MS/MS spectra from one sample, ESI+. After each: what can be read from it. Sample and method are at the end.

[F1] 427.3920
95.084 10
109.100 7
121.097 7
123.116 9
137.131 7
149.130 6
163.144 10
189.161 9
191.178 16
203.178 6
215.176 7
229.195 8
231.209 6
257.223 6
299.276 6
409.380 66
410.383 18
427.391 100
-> The ion is C30H51O+. Likely class: Prenol lipids. Retention 580 s.
Structure candidates, most likely first: obtusifoliol, C=C(CCC(C)C1CCC2(C)C3=C(CCC12C)C1(C)CCC(O)C(C)C1CC3)C(C)C as [M+H]+: 8%; Butyrospermol, CC(C)=CCCC(C)C1CCC2(C)C3=CCC4C(C)(C)C(O)CCC4(C)C3CCC12C as [M+H]+: 5%; lanosterol, CC(C)=CCCC(C)C1CCC2(C)C3=C(CCC12C)C1(C)CCC(O)C(C)(C)C1CC3 as [M+H]+: 4%; CC(CCCC(C)(C)O)C1CCC2(C)C3=C(CCC12C)C1(C)CCC(O)C(C)(C)C1CC3 as [M+H-H2O]+: 4%; none of these: 79%

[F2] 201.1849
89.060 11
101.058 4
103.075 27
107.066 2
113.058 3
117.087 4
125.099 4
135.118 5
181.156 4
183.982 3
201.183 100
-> The ion is C12H25O2+. Possibly formed in the source. Retention 462 s.

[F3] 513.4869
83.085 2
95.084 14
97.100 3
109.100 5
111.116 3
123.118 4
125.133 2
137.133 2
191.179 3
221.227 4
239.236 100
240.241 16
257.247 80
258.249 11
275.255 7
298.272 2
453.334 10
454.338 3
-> Main product ions: 275.255 C16H35O3+, 257.247 C16H33O2+, 239.236 C16H31O+, 109.100 C8H13+, 95.084 C7H11+. The ion is C32H65O4+. Likely class: Fatty Acyls. Retention 459 s.

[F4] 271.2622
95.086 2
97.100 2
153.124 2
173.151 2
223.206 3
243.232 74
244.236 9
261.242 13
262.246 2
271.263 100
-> Ion C17H35O2+, likely [M+H]+ of C17H34O2; structure open. Retention 509 s.
Structure candidates for C17H34O2 [M+H]+, most likely first: Ethyl pentadecanoate, CCCCCCCCCCCCCCC(=O)OCC: 43%; none of these: 57%

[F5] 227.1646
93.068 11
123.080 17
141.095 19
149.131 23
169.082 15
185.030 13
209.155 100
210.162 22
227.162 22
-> Assigned ions: 209.155 C13H21O2+, 149.131 C11H17+. The ion is C13H23O3+. Retention 539 s.

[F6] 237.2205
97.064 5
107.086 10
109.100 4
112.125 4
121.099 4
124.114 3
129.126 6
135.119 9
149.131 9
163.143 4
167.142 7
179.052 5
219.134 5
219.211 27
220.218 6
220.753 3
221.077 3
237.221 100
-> Assigned ions: 219.211 C16H27+, 149.131 C11H17+, 107.086 C8H11+. The ion is C16H29O+. Possibly formed in the source. Retention 490 s.

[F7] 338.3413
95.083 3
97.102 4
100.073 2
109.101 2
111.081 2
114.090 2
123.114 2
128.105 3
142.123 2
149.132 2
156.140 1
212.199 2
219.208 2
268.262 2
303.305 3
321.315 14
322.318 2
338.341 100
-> Ion C22H44NO+, likely [M+H]+ of C22H43NO; structure open. Likely class: Fatty Acyls. Retention 504 s.

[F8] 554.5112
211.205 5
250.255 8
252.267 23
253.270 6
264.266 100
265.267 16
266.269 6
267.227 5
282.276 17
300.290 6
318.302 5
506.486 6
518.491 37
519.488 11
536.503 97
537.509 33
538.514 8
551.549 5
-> Ion C34H68NO4+, likely [M+H]+ of C34H67NO4; structure open. Likely class: Organooxygen compounds. Retention 574 s.

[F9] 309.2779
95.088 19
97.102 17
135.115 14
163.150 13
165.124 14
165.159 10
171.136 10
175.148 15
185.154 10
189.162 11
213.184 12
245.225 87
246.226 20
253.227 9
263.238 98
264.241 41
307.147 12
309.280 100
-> The ion is C20H37O2+. Likely class: Fatty Acyls. Retention 509 s.

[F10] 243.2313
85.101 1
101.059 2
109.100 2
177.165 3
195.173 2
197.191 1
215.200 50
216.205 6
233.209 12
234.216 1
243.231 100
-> Fragment formulas: 215.200 C13H27O2+, 177.165 C13H21+, 109.100 C8H13+. Ion C15H31O2+, likely [M+H]+ of C15H30O2; structure open. Likely class: Fatty Acyls. Retention 474 s.
Structure candidates for C15H30O2 [M+H]+, most likely first: Ethyl tridecanoate, CCCCCCCCCCCCC(=O)OCC: 23%; none of these: 77%

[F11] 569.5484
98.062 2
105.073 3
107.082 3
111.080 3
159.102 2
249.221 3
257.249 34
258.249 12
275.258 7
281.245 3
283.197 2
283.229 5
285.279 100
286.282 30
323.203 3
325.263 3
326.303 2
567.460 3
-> Main product ions: 285.279 C18H37O2+, 275.258 C16H35O3+, 257.249 C16H33O2+. The ion is C36H73O4+. Retention 528 s.

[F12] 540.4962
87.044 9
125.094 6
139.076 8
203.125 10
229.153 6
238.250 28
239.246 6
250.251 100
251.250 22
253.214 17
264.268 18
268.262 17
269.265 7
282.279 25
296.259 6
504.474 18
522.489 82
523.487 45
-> The ion is C33H66NO4+. Retention 559 s.

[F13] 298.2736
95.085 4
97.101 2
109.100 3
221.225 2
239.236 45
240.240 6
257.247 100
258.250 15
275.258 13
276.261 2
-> The ion is C18H36NO2+. Retention 459 s.

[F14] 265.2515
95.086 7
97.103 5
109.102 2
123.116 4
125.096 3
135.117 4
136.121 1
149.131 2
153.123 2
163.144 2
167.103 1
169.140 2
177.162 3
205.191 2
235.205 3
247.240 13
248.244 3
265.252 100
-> The ion is C18H33O+. Likely class: Fatty Acyls. Possibly formed in the source. Retention 467 s.

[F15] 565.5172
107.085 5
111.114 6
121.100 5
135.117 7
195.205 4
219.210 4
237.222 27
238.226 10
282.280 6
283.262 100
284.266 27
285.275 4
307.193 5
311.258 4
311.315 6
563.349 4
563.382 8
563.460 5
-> The ion is C36H69O4+. Retention 506 s.

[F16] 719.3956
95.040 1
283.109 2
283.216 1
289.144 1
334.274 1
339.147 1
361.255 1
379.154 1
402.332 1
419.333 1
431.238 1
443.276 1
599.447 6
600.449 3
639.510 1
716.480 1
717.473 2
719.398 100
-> Unknown. Retention 494 s.

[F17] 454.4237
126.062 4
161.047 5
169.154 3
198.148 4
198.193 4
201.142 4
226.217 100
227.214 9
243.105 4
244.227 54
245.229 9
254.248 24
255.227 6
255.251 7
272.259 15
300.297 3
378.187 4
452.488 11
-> Fragment formulas: 254.248 C16H32NO+, 244.227 C14H30NO2+, 226.217 C14H28NO+. Ion C28H56NO3+, likely [M+H]+ of C28H55NO3; structure open. Retention 552 s.
Structure candidates for C28H55NO3 [M+H]+, most likely first: CCCCCCCCCCCCCC(=O)OCCNC(=O)CCCCCCCCCCC (in silico): 16%; N-dodecanoyl-N-(2-hydroxyethyl)tetradecanamide, CCCCCCCCCCCCCC(=O)N(CCO)C(=O)CCCCCCCCCCC: 4%; none of these: 80%

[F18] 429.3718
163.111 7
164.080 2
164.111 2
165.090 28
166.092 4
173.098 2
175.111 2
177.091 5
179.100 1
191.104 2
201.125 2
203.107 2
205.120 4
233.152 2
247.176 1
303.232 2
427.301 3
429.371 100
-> Assigned ions: 165.090 C10H13O2+, 163.111 C11H15O+. The ion is C29H49O2+. Retention 587 s.

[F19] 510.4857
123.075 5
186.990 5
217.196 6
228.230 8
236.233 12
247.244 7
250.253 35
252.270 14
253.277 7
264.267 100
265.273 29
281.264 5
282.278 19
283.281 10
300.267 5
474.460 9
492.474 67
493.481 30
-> Fragments: 492.474 C32H62NO2+, 282.278 C18H36NO+, 264.267 C18H34N+, 250.253 C17H32N+. Level 3: Cer 32:1;O2 | C32H63NO3 | [M+H]+. Only the total of carbons and double bonds is known. Retention 563 s.

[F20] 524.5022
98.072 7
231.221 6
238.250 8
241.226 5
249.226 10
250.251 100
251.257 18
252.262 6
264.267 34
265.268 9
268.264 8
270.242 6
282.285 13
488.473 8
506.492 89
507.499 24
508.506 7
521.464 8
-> Fragments: 506.492 C33H64NO2+, 250.251 C17H32N+. Ion C33H66NO3+, likely [M+H]+ of C33H65NO3; structure open. Likely class: Sphingolipids. Retention 580 s.

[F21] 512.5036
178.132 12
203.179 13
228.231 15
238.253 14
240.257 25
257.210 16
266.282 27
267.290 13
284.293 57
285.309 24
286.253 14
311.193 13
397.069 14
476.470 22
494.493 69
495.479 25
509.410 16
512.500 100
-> Main product ions: 494.493 C32H64NO2+, 284.293 C18H38NO+. The ion is C32H66NO3+. Retention 575 s.

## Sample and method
Organism: Homo sapiens
Instrument: maXis
Preparation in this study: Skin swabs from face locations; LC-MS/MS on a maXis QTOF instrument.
Time: day 1, 8 hours after first use
Material: facial skin swab
Treatment: Colgate facial cleanser
Data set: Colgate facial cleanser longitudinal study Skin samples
Tags: Facial cleanser, skin, temporal
Accession: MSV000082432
